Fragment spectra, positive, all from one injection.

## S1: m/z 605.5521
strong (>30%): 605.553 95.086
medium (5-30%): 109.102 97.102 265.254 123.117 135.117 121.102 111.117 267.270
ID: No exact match. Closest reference: DG 34:1 ([M+H-H2O]+ 577.5190), shifted by +28.0313 (+C2H4). (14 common, 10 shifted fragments) Ion formula C39H73O4+. Treat the relationship as a lead only. RT = 19.1 min.
Peaks:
- 95.086 C7H11+
- 97.102 C7H13+
- 109.102 C8H13+
- 111.117 C8H15+
- 121.102 C9H13+
- 123.117 C9H15+
- 135.117 C10H15+
- 265.254 C18H33O+
- 267.270 C18H35O+
- 605.553 C39H73O4+ (precursor)

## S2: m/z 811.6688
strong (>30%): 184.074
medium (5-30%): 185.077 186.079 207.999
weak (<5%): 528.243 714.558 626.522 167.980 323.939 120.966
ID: Lipid: SM 42:3;O2 (C47H91N2O6P, [M+H]+). RT = 19.5 min.
Peaks:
- 184.074 C5H15NO4P+

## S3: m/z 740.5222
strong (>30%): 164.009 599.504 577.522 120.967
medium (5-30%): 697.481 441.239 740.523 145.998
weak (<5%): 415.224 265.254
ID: Ion C39H76NNaO8P+, likely [M+Na]+ of C39H76NO8P; structure open. Likely class: Glycerophospholipids. Confidence 0.92. RT = 20.9 min.
Peaks:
- 145.998 C2H6NNaO3P+
- 164.009 C2H8NNaO4P+
- 441.239 C21H39NaO6P+
- 577.522 C37H69O4+ loss of C2H7NNaO4P
- 599.504 C37H68NaO4+ loss of C2H8NO4P
- 697.481 C37H71NaO8P+ loss of C2H5N
- 740.523 C39H76NNaO8P+ (precursor)

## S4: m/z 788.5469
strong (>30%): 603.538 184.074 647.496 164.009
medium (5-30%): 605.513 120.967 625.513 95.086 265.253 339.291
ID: Ion C42H79NO10P+, likely [M+H]+ of C42H78NO10P; structure open. Likely class: Glycerophospholipids. Confidence 0.97. RT = 18.1 min.
Peaks:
- 95.086 C7H11+
- 184.074 C5H15NO4P+
- 265.253 C18H33O+
- 339.291 C21H39O3+
- 603.538 C39H71O4+ loss of C3H8NO6P

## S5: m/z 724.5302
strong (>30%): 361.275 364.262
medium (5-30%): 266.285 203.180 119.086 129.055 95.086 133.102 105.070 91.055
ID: Composition C41H75NO7P+; not identified further. Likely class: Glycerophospholipids. Confidence 1.00. RT = 20.4 min.
Peaks:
- 91.055 C7H7+
- 95.086 C7H11+
- 105.070 C8H9+
- 119.086 C9H11+
- 129.055 C6H9O3+
- 133.102 C10H13+
- 203.180 C15H23+
- 266.285 C18H36N+
- 361.275 C23H37O3+
- 364.262 C18H39NO4P+

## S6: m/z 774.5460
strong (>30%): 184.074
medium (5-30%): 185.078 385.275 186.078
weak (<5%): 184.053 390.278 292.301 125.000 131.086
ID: Composition C45H77NO7P+; not identified further. Likely class: Glycerophospholipids. Confidence 0.99. RT = 19.9 min.
Peaks:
- 184.074 C5H15NO4P+
- 385.275 C25H37O3+

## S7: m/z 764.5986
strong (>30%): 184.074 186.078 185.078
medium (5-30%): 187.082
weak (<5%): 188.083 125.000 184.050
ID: Unknown. RT = 20.6 min

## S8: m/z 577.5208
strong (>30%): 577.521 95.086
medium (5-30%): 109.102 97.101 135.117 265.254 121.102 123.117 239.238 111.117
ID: Composition C37H69O4+; not identified further. Likely class: Glycerolipids. Confidence 1.00. RT = 21.1 min.
Peaks:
- 95.086 C7H11+
- 97.101 C7H13+
- 109.102 C8H13+
- 111.117 C8H15+
- 121.102 C9H13+
- 123.117 C9H15+
- 135.117 C10H15+
- 239.238 C16H31O+
- 265.254 C18H33O+
- 577.521 C37H69O4+ (precursor)

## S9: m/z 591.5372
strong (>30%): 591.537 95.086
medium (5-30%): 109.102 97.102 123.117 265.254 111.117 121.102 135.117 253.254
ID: Composition C38H71O4+; not identified further. Likely class: Glycerolipids. Confidence 1.00. RT = 17.8 min.
Peaks:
- 95.086 C7H11+
- 97.102 C7H13+
- 109.102 C8H13+
- 111.117 C8H15+
- 121.102 C9H13+
- 123.117 C9H15+
- 135.117 C10H15+
- 253.254 C17H33O+
- 265.254 C18H33O+
- 591.537 C38H71O4+ (precursor)

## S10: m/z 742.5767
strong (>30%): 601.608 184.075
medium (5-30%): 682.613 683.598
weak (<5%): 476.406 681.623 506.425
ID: Lipid: PC O-34:3 (C42H80NO7P, [M+H]+). RT = 19.9 min.
Peaks:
- 184.075 C5H15NO4P+

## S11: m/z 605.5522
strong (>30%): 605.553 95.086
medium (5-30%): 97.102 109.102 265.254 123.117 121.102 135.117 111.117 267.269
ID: Ion C39H73O4+, likely [M+H-H2O]+ of C39H74O5; structure open. Likely class: Glycerolipids. Confidence 0.95. RT = 19.0 min.
Peaks:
- 95.086 C7H11+
- 97.102 C7H13+
- 109.102 C8H13+
- 111.117 C8H15+
- 121.102 C9H13+
- 123.117 C9H15+
- 135.117 C10H15+
- 265.254 C18H33O+
- 267.269 C18H35O+
- 605.553 C39H73O4+ (precursor)

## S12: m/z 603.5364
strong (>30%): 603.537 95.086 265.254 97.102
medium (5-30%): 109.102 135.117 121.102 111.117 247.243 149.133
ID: Composition C39H71O4+; not identified further. Likely class: Glycerolipids. Confidence 1.00. RT = 21.1 min.
Peaks:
- 95.086 C7H11+
- 97.102 C7H13+
- 109.102 C8H13+
- 111.117 C8H15+
- 121.102 C9H13+
- 135.117 C10H15+
- 149.133 C11H17+
- 247.243 C18H31+
- 265.254 C18H33O+
- 603.537 C39H71O4+ (precursor)

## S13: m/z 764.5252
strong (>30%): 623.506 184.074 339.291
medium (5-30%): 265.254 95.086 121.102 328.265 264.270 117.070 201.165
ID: Composition C43H75NO8P+; not identified further. Likely class: Glycerophospholipids. Confidence 0.99. RT = 18.3 min.
Peaks:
- 95.086 C7H11+
- 117.070 C9H9+
- 121.102 C9H13+
- 184.074 C5H15NO4P+
- 201.165 C15H21+
- 264.270 C18H34N+
- 265.254 C18H33O+
- 328.265 C22H34NO+
- 339.291 C21H39O3+
- 623.506 C41H67O4+ loss of C2H8NO4P

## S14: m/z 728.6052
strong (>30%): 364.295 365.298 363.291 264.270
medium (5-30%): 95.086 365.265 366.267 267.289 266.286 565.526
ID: hexosylceramide; HexCer 18:1;O2/18:0; C42H81NO8; [M+H]+. Double-bond positions are not determined. RT = 21.2 min.
Peaks:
- 95.086 C7H11+
- 264.270 C18H34N+
- 266.286 C18H36N+
- 363.291 C23H39O3+
- 565.526 C39H67NO+•

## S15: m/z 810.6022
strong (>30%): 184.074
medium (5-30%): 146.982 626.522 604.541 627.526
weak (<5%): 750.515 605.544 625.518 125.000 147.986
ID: Ion C46H85NO8P+, likely [M+H]+ of C46H84NO8P; structure open. Likely class: Glycerophospholipids. Confidence 0.99. RT = 20.9 min.
Peaks:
- 184.074 C5H15NO4P+

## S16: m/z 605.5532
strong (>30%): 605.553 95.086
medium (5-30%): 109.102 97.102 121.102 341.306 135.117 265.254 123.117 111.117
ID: Composition C39H73O4+; not identified further. Likely class: Glycerolipids. Confidence 1.00. RT = 19.5 min.
Peaks:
- 95.086 C7H11+
- 97.102 C7H13+
- 109.102 C8H13+
- 111.117 C8H15+
- 121.102 C9H13+
- 123.117 C9H15+
- 135.117 C10H15+
- 265.254 C18H33O+
- 341.306 C21H41O3+
- 605.553 C39H73O4+ (precursor)

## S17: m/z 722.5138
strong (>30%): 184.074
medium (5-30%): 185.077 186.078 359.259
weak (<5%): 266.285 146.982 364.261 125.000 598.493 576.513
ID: Composition C41H73NO7P+; not identified further. Likely class: Glycerophospholipids. Confidence 0.99. RT = 19.0 min.
Peaks:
- 184.074 C5H15NO4P+
- 359.259 C23H35O3+

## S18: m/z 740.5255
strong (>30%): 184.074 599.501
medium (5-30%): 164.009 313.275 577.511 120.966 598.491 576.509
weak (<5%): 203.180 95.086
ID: Composition C41H75NO8P+; not identified further. Likely class: Glycerophospholipids. Confidence 1.00. RT = 19.4 min.
Peaks:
- 184.074 C5H15NO4P+
- 203.180 C15H23+
- 313.275 C19H37O3+

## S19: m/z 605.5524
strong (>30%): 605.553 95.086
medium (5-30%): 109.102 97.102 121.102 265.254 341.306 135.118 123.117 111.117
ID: Ion C39H73O4+, likely [M+H-H2O]+ of C39H74O5; structure open. Likely class: Glycerolipids. Confidence 0.95. RT = 19.3 min.
Peaks:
- 95.086 C7H11+
- 97.102 C7H13+
- 109.102 C8H13+
- 111.117 C8H15+
- 121.102 C9H13+
- 123.117 C9H15+
- 135.118 C10H15+
- 265.254 C18H33O+
- 341.306 C21H41O3+
- 605.553 C39H73O4+ (precursor)

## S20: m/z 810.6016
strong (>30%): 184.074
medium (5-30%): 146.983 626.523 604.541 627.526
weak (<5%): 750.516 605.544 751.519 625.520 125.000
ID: Ion C46H85NO8P+, likely [M+H]+ of C46H84NO8P; structure open. Likely class: Glycerophospholipids. Confidence 0.99. RT = 20.8 min.
Peaks:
- 184.074 C5H15NO4P+

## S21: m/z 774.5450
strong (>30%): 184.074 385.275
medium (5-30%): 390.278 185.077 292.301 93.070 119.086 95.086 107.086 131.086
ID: Composition C45H77NO7P+; not identified further. Likely class: Glycerophospholipids. Confidence 0.99. RT = 20.0 min.
Peaks:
- 93.070 C7H9+
- 95.086 C7H11+
- 107.086 C8H11+
- 119.086 C9H11+
- 131.086 C10H11+
- 184.074 C5H15NO4P+
- 292.301 C20H38N+
- 385.275 C25H37O3+
- 390.278 C20H41NO4P+

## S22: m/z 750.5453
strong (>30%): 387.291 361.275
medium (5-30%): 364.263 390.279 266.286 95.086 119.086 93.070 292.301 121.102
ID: Composition C43H77NO7P+; not identified further. Likely class: Glycerophospholipids. Confidence 1.00. RT = 20.3 min.
Peaks:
- 93.070 C7H9+
- 95.086 C7H11+
- 119.086 C9H11+
- 121.102 C9H13+
- 266.286 C18H36N+
- 292.301 C20H38N+
- 361.275 C23H37O3+
- 364.263 C18H39NO4P+
- 387.291 C25H39O3+
- 390.279 C20H41NO4P+

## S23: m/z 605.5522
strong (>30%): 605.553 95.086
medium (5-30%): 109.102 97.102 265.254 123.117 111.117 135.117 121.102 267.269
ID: Ion C39H73O4+, likely [M+H-H2O]+ of C39H74O5; structure open. Likely class: Glycerolipids. Confidence 0.95. RT = 18.7 min.
Peaks:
- 95.086 C7H11+
- 97.102 C7H13+
- 109.102 C8H13+
- 111.117 C8H15+
- 121.102 C9H13+
- 123.117 C9H15+
- 135.117 C10H15+
- 265.254 C18H33O+
- 267.269 C18H35O+
- 605.553 C39H73O4+ (precursor)

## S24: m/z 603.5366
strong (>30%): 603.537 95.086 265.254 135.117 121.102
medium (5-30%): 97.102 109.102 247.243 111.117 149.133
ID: Composition C39H71O4+; not identified further. Likely class: Glycerolipids. Confidence 1.00. RT = 21.2 min.
Peaks:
- 95.086 C7H11+
- 97.102 C7H13+
- 109.102 C8H13+
- 111.117 C8H15+
- 121.102 C9H13+
- 135.117 C10H15+
- 149.133 C11H17+
- 247.243 C18H31+
- 265.254 C18H33O+
- 603.537 C39H71O4+ (precursor)

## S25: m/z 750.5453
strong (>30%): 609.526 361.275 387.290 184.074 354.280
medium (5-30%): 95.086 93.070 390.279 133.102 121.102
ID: Composition C43H77NO7P+; not identified further. Likely class: Glycerophospholipids. Confidence 0.99. RT = 20.1 min.
Peaks:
- 93.070 C7H9+
- 95.086 C7H11+
- 121.102 C9H13+
- 133.102 C10H13+
- 184.074 C5H15NO4P+
- 354.280 C24H36NO+
- 361.275 C23H37O3+
- 387.290 C25H39O3+
- 390.279 C20H41NO4P+
- 609.526 C41H69O3+ loss of C2H8NO4P

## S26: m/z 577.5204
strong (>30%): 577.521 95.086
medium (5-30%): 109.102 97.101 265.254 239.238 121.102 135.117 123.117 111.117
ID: Composition C37H69O4+; not identified further. Likely class: Glycerolipids. Confidence 1.00. RT = 20.9 min.
Peaks:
- 95.086 C7H11+
- 97.101 C7H13+
- 109.102 C8H13+
- 111.117 C8H15+
- 121.102 C9H13+
- 123.117 C9H15+
- 135.117 C10H15+
- 239.238 C16H31O+
- 265.254 C18H33O+
- 577.521 C37H69O4+ (precursor)

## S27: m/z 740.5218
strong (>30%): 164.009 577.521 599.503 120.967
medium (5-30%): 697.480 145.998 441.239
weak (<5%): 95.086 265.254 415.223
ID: Ion C39H76NNaO8P+, likely [M+Na]+ of C39H76NO8P; structure open. Likely class: Glycerophospholipids. Confidence 0.93. RT = 21.1 min.
Peaks:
- 145.998 C2H6NNaO3P+
- 164.009 C2H8NNaO4P+
- 441.239 C21H39NaO6P+
- 577.521 C37H69O4+ loss of C2H7NNaO4P
- 599.503 C37H68NaO4+ loss of C2H8NO4P
- 697.480 C37H71NaO8P+ loss of C2H5N

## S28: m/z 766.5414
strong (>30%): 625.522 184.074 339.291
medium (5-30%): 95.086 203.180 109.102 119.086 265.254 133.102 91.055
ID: Composition C43H77NO8P+; not identified further. Likely class: Glycerophospholipids. Confidence 0.99. RT = 19.4 min.
Peaks:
- 91.055 C7H7+
- 95.086 C7H11+
- 109.102 C8H13+
- 119.086 C9H11+
- 133.102 C10H13+
- 184.074 C5H15NO4P+
- 203.180 C15H23+
- 265.254 C18H33O+
- 339.291 C21H39O3+
- 625.522 C41H69O4+ loss of C2H8NO4P

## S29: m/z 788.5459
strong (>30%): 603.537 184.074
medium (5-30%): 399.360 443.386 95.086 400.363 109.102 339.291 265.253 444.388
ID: Level 3: PS 36:2 | C42H78NO10P | [M+H]+. RT = 18.0 min.
Peaks:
- 95.086 C7H11+
- 109.102 C8H13+
- 339.291 C21H39O3+
- 603.537 C39H71O4+ loss of C3H8NO6P

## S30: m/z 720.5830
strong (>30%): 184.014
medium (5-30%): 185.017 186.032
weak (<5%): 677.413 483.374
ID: No annotation. RT = 19.9 min

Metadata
Source: Homo sapiens
MS platform: LTQ Orbitrap Velos
This injection: time: 48 h; treatment: viral protein S plasmid; material: cells; strain: HEK293T
Title: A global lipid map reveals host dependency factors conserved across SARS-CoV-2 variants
